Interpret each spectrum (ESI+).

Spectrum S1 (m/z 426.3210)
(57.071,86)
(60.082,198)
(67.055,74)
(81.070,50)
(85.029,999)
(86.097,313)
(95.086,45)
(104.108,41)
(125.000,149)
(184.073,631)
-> acylcarnitine; CAR 17:2;O; C24H43NO5; [M+H]+. Retention time: 6.8 min.
Assigned peaks: m/z 104.108 C5H14NO+; m/z 95.086 C7H11+; m/z 86.097 C5H12N+; m/z 85.029 C4H5O2+; m/z 81.070 C6H9+; m/z 67.055 C5H7+; m/z 60.082 C3H10N+; m/z 57.071 C4H9+

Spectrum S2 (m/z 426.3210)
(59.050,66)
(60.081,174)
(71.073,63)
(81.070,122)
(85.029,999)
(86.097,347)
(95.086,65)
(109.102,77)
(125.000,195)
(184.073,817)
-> CAR 17:2;O, C24H43NO5, [M+H]+; acylcarnitine by its class-specific fragments. Retention time: 6.8 min.
Assigned peaks: m/z 109.102 C8H13+; m/z 95.086 C7H11+; m/z 86.097 C5H12N+; m/z 85.029 C4H5O2+; m/z 81.070 C6H9+; m/z 60.081 C3H10N+; m/z 59.050 C3H7O+

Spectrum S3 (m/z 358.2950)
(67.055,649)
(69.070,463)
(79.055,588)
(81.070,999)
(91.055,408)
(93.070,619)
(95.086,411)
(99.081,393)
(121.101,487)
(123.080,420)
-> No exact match. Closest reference: 14-hydroxy-14-(hydroxymethyl)-5,9-dimethyltetracyclo[11.2.1.0,.0,]hexadecane-5-carboxylic acid, CC1(C(=O)O)CCCC2(C)C3CCC4CC3(CCC12)CC4(O)CO ([M+NH4]+ 354.2639), shifted by +4.0313 (+H4). So [M+NH4]+ of C20H36O4. Suggests four more hydrogens. The link is tentative. Retention time: 6.3 min.
Assigned peaks: m/z 123.080 C8H11O+; m/z 121.101 C9H13+; m/z 99.081 C6H11O+; m/z 95.086 C7H11+; m/z 93.070 C7H9+; m/z 91.055 C7H7+; m/z 81.070 C6H9+; m/z 79.055 C6H7+; m/z 69.070 C5H9+; m/z 67.055 C5H7+

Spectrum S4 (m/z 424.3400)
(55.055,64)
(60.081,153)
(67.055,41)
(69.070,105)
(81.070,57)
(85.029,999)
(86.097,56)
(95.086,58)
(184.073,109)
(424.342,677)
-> Composition C25H46NO4+; not identified further. Likely class: Fatty Acyls. Retention time: 6.4 min.
Assigned peaks: m/z 424.342 C25H46NO4+ (precursor); m/z 95.086 C7H11+; m/z 86.097 C5H12N+; m/z 85.029 C4H5O2+; m/z 81.070 C6H9+; m/z 69.070 C5H9+; m/z 67.055 C5H7+; m/z 60.081 C3H10N+; m/z 55.055 C4H7+

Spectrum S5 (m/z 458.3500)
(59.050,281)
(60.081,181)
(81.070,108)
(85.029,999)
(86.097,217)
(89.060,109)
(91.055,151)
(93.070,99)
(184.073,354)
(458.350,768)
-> Fragments are those of a acylcarnitine. Mass fits CAR 18:1;O2, C25H47NO6, as [M+H]+. Retention time: 5.8 min.
Assigned peaks: m/z 458.350 C25H48NO6+ (precursor); m/z 93.070 C7H9+; m/z 91.055 C7H7+; m/z 86.097 C5H12N+; m/z 85.029 C4H5O2+; m/z 81.070 C6H9+; m/z 60.081 C3H10N+; m/z 59.050 C3H7O+

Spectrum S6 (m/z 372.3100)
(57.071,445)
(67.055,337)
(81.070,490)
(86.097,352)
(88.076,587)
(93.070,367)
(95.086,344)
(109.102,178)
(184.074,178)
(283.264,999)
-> Composition C21H42NO4+; not identified further. Retention time: 7.0 min.
Assigned peaks: m/z 283.264 C18H35O2+ loss of C3H7NO2; m/z 109.102 C8H13+; m/z 95.086 C7H11+; m/z 93.070 C7H9+; m/z 88.076 C4H10NO+; m/z 86.097 C5H12N+; m/z 81.070 C6H9+; m/z 67.055 C5H7+; m/z 57.071 C4H9+

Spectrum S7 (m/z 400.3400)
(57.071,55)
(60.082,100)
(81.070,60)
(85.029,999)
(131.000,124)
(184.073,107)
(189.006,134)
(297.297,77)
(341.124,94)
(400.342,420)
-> CAR 16:0, C23H45NO4, [M+H]+; acylcarnitine by its class-specific fragments. Retention time: 6.6 min.
Assigned peaks: m/z 400.342 C23H46NO4+ (precursor); m/z 85.029 C4H5O2+; m/z 81.070 C6H9+; m/z 60.082 C3H10N+; m/z 57.071 C4H9+

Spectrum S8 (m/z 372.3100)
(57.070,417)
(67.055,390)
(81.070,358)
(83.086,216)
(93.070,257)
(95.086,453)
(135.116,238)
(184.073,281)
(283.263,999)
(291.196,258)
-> Composition C21H42NO4+; not identified further. Retention time: 6.9 min.
Assigned peaks: m/z 283.263 C18H35O2+ loss of C3H7NO2; m/z 135.116 C10H15+; m/z 95.086 C7H11+; m/z 93.070 C7H9+; m/z 83.086 C6H11+; m/z 81.070 C6H9+; m/z 67.055 C5H7+; m/z 57.070 C4H9+

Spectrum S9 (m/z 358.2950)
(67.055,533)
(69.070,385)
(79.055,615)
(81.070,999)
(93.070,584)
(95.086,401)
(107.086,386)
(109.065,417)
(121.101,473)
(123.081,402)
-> Composition C20H40NO4+; not identified further. Retention time: 6.3 min.
Assigned peaks: m/z 123.081 C8H11O+; m/z 121.101 C9H13+; m/z 109.065 C7H9O+; m/z 107.086 C8H11+; m/z 95.086 C7H11+; m/z 93.070 C7H9+; m/z 81.070 C6H9+; m/z 79.055 C6H7+; m/z 69.070 C5H9+; m/z 67.055 C5H7+

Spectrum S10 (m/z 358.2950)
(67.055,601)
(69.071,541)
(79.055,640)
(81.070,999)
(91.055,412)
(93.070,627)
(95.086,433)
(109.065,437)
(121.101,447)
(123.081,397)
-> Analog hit: 14-hydroxy-14-(hydroxymethyl)-5,9-dimethyltetracyclo[11.2.1.0,.0,]hexadecane-5-carboxylic acid | CC1(C(=O)O)CCCC2(C)C3CCC4CC3(CCC12)CC4(O)CO | [M+NH4]+ | delta +4.0313 | +H4. Likely C20H36O4, observed as [M+NH4]+. Most simply four more hydrogens, position undetermined. The scaffold is a hypothesis. Retention time: 6.2 min.
Assigned peaks: m/z 123.081 C8H11O+; m/z 121.101 C9H13+; m/z 109.065 C7H9O+; m/z 95.086 C7H11+; m/z 93.070 C7H9+; m/z 91.055 C7H7+; m/z 81.070 C6H9+; m/z 79.055 C6H7+; m/z 69.071 C5H9+; m/z 67.055 C5H7+

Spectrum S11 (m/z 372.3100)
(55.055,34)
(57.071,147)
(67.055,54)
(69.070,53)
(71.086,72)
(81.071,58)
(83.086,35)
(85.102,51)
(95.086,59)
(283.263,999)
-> Composition C21H42NO4+; not identified further. Retention time: 6.7 min.
Assigned peaks: m/z 283.263 C18H35O2+ loss of C3H7NO2; m/z 95.086 C7H11+; m/z 85.102 C6H13+; m/z 81.071 C6H9+; m/z 71.086 C5H11+; m/z 69.070 C5H9+; m/z 67.055 C5H7+; m/z 57.071 C4H9+

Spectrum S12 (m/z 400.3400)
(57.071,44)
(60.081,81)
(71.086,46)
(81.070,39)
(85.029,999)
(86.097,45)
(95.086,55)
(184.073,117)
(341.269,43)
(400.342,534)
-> Composition C23H46NO4+; not identified further. Likely class: Fatty Acyls. Retention time: 6.6 min.
Assigned peaks: m/z 400.342 C23H46NO4+ (precursor); m/z 341.269 C20H37O4+ loss of C3H9N; m/z 95.086 C7H11+; m/z 86.097 C5H12N+; m/z 85.029 C4H5O2+; m/z 71.086 C5H11+; m/z 60.081 C3H10N+; m/z 57.071 C4H9+

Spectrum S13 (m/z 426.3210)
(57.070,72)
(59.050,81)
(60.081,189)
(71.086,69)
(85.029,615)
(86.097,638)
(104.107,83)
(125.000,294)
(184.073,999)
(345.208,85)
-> acylcarnitine; CAR 17:2;O; C24H43NO5; [M+H]+. Retention time: 6.8 min.
Assigned peaks: m/z 104.107 C5H14NO+; m/z 86.097 C5H12N+; m/z 85.029 C4H5O2+; m/z 71.086 C5H11+; m/z 60.081 C3H10N+; m/z 59.050 C3H7O+; m/z 57.070 C4H9+

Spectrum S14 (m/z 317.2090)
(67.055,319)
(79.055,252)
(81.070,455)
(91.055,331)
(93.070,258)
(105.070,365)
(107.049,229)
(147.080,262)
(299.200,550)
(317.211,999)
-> Composition C20H29O3+; not identified further. Retention time: 5.7 min.
Assigned peaks: m/z 317.211 C20H29O3+ (precursor); m/z 299.200 C20H27O2+ loss of H2O; m/z 147.080 C10H11O+ loss of C10H18O2; m/z 107.049 C7H7O+; m/z 105.070 C8H9+; m/z 93.070 C7H9+; m/z 91.055 C7H7+; m/z 81.070 C6H9+; m/z 79.055 C6H7+; m/z 67.055 C5H7+

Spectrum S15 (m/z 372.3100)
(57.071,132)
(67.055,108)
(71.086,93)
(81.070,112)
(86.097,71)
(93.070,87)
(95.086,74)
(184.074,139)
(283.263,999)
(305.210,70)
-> Composition C21H42NO4+; not identified further. Retention time: 6.7 min.
Assigned peaks: m/z 283.263 C18H35O2+ loss of C3H7NO2; m/z 95.086 C7H11+; m/z 93.070 C7H9+; m/z 86.097 C5H12N+; m/z 81.070 C6H9+; m/z 71.086 C5H11+; m/z 67.055 C5H7+; m/z 57.071 C4H9+

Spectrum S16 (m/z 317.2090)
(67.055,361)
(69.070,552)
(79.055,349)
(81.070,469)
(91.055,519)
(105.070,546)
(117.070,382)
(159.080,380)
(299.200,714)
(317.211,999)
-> Ion formula probably C20H29O3+. Retention time: 5.8 min.
Assigned peaks: m/z 317.211 C20H29O3+ (precursor); m/z 299.200 C20H27O2+ loss of H2O; m/z 159.080 C11H11O+ loss of C9H18O2; m/z 117.070 C9H9+; m/z 105.070 C8H9+; m/z 91.055 C7H7+; m/z 81.070 C6H9+; m/z 79.055 C6H7+; m/z 69.070 C5H9+; m/z 67.055 C5H7+

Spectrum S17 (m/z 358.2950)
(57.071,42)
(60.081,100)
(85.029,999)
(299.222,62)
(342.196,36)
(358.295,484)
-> CAR 13:0, C20H39NO4, [M+H]+; acylcarnitine by its class-specific fragments. Retention time: 5.8 min.
Assigned peaks: m/z 358.295 C20H40NO4+ (precursor); m/z 299.222 C17H31O4+ loss of C3H9N; m/z 85.029 C4H5O2+; m/z 60.081 C3H10N+; m/z 57.071 C4H9+

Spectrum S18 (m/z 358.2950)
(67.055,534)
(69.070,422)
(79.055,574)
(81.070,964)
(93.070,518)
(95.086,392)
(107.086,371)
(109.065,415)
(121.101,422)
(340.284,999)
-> Composition C20H40NO4+; not identified further. Retention time: 6.3 min.
Assigned peaks: m/z 340.284 C20H38NO3+ loss of H2O; m/z 121.101 C9H13+; m/z 109.065 C7H9O+; m/z 107.086 C8H11+; m/z 95.086 C7H11+; m/z 93.070 C7H9+; m/z 81.070 C6H9+; m/z 79.055 C6H7+; m/z 69.070 C5H9+; m/z 67.055 C5H7+

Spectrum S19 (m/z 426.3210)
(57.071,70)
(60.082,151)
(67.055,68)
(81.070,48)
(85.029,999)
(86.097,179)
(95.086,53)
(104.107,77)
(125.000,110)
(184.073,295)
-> [M+H]+ of CAR 17:2;O, C24H43NO5 (rule-based lipid annotation). Retention time: 6.8 min.
Assigned peaks: m/z 104.107 C5H14NO+; m/z 95.086 C7H11+; m/z 86.097 C5H12N+; m/z 85.029 C4H5O2+; m/z 81.070 C6H9+; m/z 67.055 C5H7+; m/z 60.082 C3H10N+; m/z 57.071 C4H9+

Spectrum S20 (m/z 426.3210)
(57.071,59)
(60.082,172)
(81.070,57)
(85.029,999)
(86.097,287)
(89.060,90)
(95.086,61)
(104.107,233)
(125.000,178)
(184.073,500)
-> Fragments are those of a acylcarnitine. Mass fits CAR 17:2;O, C24H43NO5, as [M+H]+. Retention time: 6.7 min.
Assigned peaks: m/z 104.107 C5H14NO+; m/z 95.086 C7H11+; m/z 86.097 C5H12N+; m/z 85.029 C4H5O2+; m/z 81.070 C6H9+; m/z 60.082 C3H10N+; m/z 57.071 C4H9+

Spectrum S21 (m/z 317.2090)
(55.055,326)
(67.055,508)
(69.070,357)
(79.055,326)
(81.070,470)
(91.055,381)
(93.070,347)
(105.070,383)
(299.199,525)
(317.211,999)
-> Composition C20H29O3+; not identified further. Retention time: 5.8 min.
Assigned peaks: m/z 317.211 C20H29O3+ (precursor); m/z 299.199 C20H27O2+ loss of H2O; m/z 105.070 C8H9+; m/z 93.070 C7H9+; m/z 91.055 C7H7+; m/z 81.070 C6H9+; m/z 79.055 C6H7+; m/z 69.070 C5H9+; m/z 67.055 C5H7+; m/z 55.055 C4H7+

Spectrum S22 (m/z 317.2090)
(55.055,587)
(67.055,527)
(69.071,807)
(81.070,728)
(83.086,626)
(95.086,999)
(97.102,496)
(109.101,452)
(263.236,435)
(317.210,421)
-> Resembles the [M+H]+ spectrum of 6-Oxocativic acid (CC1=CC(=O)C2C(C)(C)CCCC2(C)C1CCC(C)CC(=O)O, m/z 321.2424); the precursor differs by -H4. That gives C20H28O3 ([M+H]+). The scaffold is a hypothesis. Retention time: 6.3 min.
Assigned peaks: m/z 317.210 C20H29O3+ (precursor); m/z 109.101 C8H13+; m/z 97.102 C7H13+; m/z 95.086 C7H11+; m/z 83.086 C6H11+; m/z 81.070 C6H9+; m/z 69.071 C5H9+; m/z 67.055 C5H7+; m/z 55.055 C4H7+

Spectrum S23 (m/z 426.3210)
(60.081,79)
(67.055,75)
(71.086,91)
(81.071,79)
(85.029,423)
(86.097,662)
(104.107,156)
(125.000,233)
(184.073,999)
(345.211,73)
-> Level 3: CAR 17:2;O | C24H43NO5 | [M+H]+. Retention time: 6.9 min.
Assigned peaks: m/z 104.107 C5H14NO+; m/z 86.097 C5H12N+; m/z 85.029 C4H5O2+; m/z 81.071 C6H9+; m/z 71.086 C5H11+; m/z 67.055 C5H7+; m/z 60.081 C3H10N+

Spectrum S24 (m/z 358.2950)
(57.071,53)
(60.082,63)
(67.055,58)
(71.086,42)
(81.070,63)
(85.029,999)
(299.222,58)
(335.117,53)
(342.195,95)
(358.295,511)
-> acylcarnitine; CAR 13:0; C20H39NO4; [M+H]+. Retention time: 5.8 min.
Assigned peaks: m/z 358.295 C20H40NO4+ (precursor); m/z 299.222 C17H31O4+ loss of C3H9N; m/z 85.029 C4H5O2+; m/z 81.070 C6H9+; m/z 71.086 C5H11+; m/z 67.055 C5H7+; m/z 60.082 C3H10N+; m/z 57.071 C4H9+

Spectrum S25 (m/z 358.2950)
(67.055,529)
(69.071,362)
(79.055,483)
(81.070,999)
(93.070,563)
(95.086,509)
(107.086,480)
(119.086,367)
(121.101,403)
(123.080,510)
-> Composition C20H40NO4+; not identified further. Retention time: 6.4 min.
Assigned peaks: m/z 123.080 C8H11O+; m/z 121.101 C9H13+; m/z 119.086 C9H11+; m/z 107.086 C8H11+; m/z 95.086 C7H11+; m/z 93.070 C7H9+; m/z 81.070 C6H9+; m/z 79.055 C6H7+; m/z 69.071 C5H9+; m/z 67.055 C5H7+

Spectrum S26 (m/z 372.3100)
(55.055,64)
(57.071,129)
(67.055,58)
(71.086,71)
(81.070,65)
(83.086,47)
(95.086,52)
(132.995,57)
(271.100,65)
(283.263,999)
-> Composition C21H42NO4+; not identified further. Retention time: 6.7 min.
Assigned peaks: m/z 283.263 C18H35O2+ loss of C3H7NO2; m/z 95.086 C7H11+; m/z 83.086 C6H11+; m/z 81.070 C6H9+; m/z 71.086 C5H11+; m/z 67.055 C5H7+; m/z 57.071 C4H9+; m/z 55.055 C4H7+

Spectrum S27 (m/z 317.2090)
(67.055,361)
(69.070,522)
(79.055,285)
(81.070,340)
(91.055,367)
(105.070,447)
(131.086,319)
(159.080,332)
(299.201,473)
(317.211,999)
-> Composition C20H29O3+; not identified further. Retention time: 5.8 min.
Assigned peaks: m/z 317.211 C20H29O3+ (precursor); m/z 299.201 C20H27O2+ loss of H2O; m/z 159.080 C11H11O+ loss of C9H18O2; m/z 131.086 C10H11+ loss of C10H18O3; m/z 105.070 C8H9+; m/z 91.055 C7H7+; m/z 81.070 C6H9+; m/z 79.055 C6H7+; m/z 69.070 C5H9+; m/z 67.055 C5H7+

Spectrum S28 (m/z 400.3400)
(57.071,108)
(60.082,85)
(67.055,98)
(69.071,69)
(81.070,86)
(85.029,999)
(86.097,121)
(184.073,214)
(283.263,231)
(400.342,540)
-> Composition C23H46NO4+; not identified further. Likely class: Fatty Acyls. Retention time: 6.7 min.
Assigned peaks: m/z 400.342 C23H46NO4+ (precursor); m/z 283.263 C18H35O2+ loss of C5H11NO2; m/z 86.097 C5H12N+; m/z 85.029 C4H5O2+; m/z 81.070 C6H9+; m/z 69.071 C5H9+; m/z 67.055 C5H7+; m/z 60.082 C3H10N+; m/z 57.071 C4H9+

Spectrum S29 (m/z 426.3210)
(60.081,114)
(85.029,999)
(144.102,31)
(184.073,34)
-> Lipid: CAR 17:2;O (C24H43NO5, [M+H]+). Retention time: 6.7 min.
Assigned peaks: m/z 85.029 C4H5O2+; m/z 60.081 C3H10N+

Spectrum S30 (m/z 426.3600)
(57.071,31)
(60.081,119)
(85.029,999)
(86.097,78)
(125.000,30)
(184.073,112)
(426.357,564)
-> Composition C25H48NO4+; not identified further. Likely class: Fatty Acyls. Retention time: 6.8 min.
Assigned peaks: m/z 426.357 C25H48NO4+ (precursor); m/z 86.097 C5H12N+; m/z 85.029 C4H5O2+; m/z 60.081 C3H10N+

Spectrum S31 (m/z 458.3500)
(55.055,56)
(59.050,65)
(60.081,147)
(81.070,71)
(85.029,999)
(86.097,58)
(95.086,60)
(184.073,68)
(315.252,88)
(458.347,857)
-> Lipid: CAR 18:1;O2 (C25H47NO6, [M+H]+). Retention time: 5.8 min.
Assigned peaks: m/z 458.347 C25H48NO6+ (precursor); m/z 315.252 C18H35O4+ loss of C7H13NO2; m/z 95.086 C7H11+; m/z 86.097 C5H12N+; m/z 85.029 C4H5O2+; m/z 81.070 C6H9+; m/z 60.081 C3H10N+; m/z 59.050 C3H7O+; m/z 55.055 C4H7+

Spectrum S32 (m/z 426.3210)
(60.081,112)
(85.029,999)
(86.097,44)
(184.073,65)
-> Level 3: CAR 17:2;O | C24H43NO5 | [M+H]+. Only the carbons, unsaturation and extra oxygens of the chain are known. Retention time: 6.8 min.
Assigned peaks: m/z 86.097 C5H12N+; m/z 85.029 C4H5O2+; m/z 60.081 C3H10N+

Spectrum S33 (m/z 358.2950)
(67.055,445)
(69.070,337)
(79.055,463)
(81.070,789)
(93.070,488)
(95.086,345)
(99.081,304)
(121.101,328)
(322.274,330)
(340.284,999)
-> Composition C20H40NO4+; not identified further. Retention time: 6.3 min.
Assigned peaks: m/z 340.284 C20H38NO3+ loss of H2O; m/z 322.274 C20H36NO2+ loss of 2 H2O; m/z 121.101 C9H13+; m/z 99.081 C6H11O+; m/z 95.086 C7H11+; m/z 93.070 C7H9+; m/z 81.070 C6H9+; m/z 79.055 C6H7+; m/z 69.070 C5H9+; m/z 67.055 C5H7+

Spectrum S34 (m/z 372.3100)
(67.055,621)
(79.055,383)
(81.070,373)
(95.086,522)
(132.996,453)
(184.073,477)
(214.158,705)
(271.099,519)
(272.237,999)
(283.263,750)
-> Formula only (level 4): ion C21H42NO4+; adduct uncertain. Retention time: 6.6 min.
Assigned peaks: m/z 283.263 C18H35O2+ loss of C3H7NO2; m/z 272.237 C19H30N+ loss of C2H12O4; m/z 95.086 C7H11+; m/z 81.070 C6H9+; m/z 79.055 C6H7+; m/z 67.055 C5H7+

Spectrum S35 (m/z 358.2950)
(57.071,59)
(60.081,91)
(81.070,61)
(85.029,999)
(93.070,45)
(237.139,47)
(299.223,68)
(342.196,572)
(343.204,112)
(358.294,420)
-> Level 3: CAR 13:0 | C20H39NO4 | [M+H]+. The spectrum gives chain length, not branching or attachment site. Retention time: 5.7 min.
Assigned peaks: m/z 358.294 C20H40NO4+ (precursor); m/z 299.223 C17H31O4+ loss of C3H9N; m/z 93.070 C7H9+; m/z 85.029 C4H5O2+; m/z 81.070 C6H9+; m/z 60.081 C3H10N+; m/z 57.071 C4H9+

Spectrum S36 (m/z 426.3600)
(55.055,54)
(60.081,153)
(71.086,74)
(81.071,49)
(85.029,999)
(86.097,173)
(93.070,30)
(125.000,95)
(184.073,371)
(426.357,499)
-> Lipid: CAR 18:1 (C25H47NO4, [M+H]+). The chain is known only by its carbons and double bonds. Retention time: 6.8 min.
Assigned peaks: m/z 426.357 C25H48NO4+ (precursor); m/z 86.097 C5H12N+; m/z 85.029 C4H5O2+; m/z 81.071 C6H9+; m/z 71.086 C5H11+; m/z 60.081 C3H10N+; m/z 55.055 C4H7+

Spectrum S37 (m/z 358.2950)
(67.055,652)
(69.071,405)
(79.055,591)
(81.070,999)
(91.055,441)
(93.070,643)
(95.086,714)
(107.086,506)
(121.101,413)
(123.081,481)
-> Formula only (level 4): ion C20H40NO4+; adduct uncertain. Retention time: 6.4 min.
Assigned peaks: m/z 123.081 C8H11O+; m/z 121.101 C9H13+; m/z 107.086 C8H11+; m/z 95.086 C7H11+; m/z 93.070 C7H9+; m/z 91.055 C7H7+; m/z 81.070 C6H9+; m/z 79.055 C6H7+; m/z 69.071 C5H9+; m/z 67.055 C5H7+

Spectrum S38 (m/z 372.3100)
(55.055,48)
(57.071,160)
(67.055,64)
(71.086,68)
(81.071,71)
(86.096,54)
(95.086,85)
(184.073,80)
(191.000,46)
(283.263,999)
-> Composition C21H42NO4+; not identified further. Retention time: 6.7 min.
Assigned peaks: m/z 283.263 C18H35O2+ loss of C3H7NO2; m/z 95.086 C7H11+; m/z 86.096 C5H12N+; m/z 81.071 C6H9+; m/z 71.086 C5H11+; m/z 67.055 C5H7+; m/z 57.071 C4H9+; m/z 55.055 C4H7+

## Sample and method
Sample origin: Papio
Acquired on: Q Exactive
Preparation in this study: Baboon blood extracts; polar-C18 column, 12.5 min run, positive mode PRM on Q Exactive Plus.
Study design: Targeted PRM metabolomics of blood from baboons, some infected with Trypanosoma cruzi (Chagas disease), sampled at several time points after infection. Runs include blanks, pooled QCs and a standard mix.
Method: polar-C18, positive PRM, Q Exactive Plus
Material: blood
Project: Massive UTEP BB Pos PRM 04192019
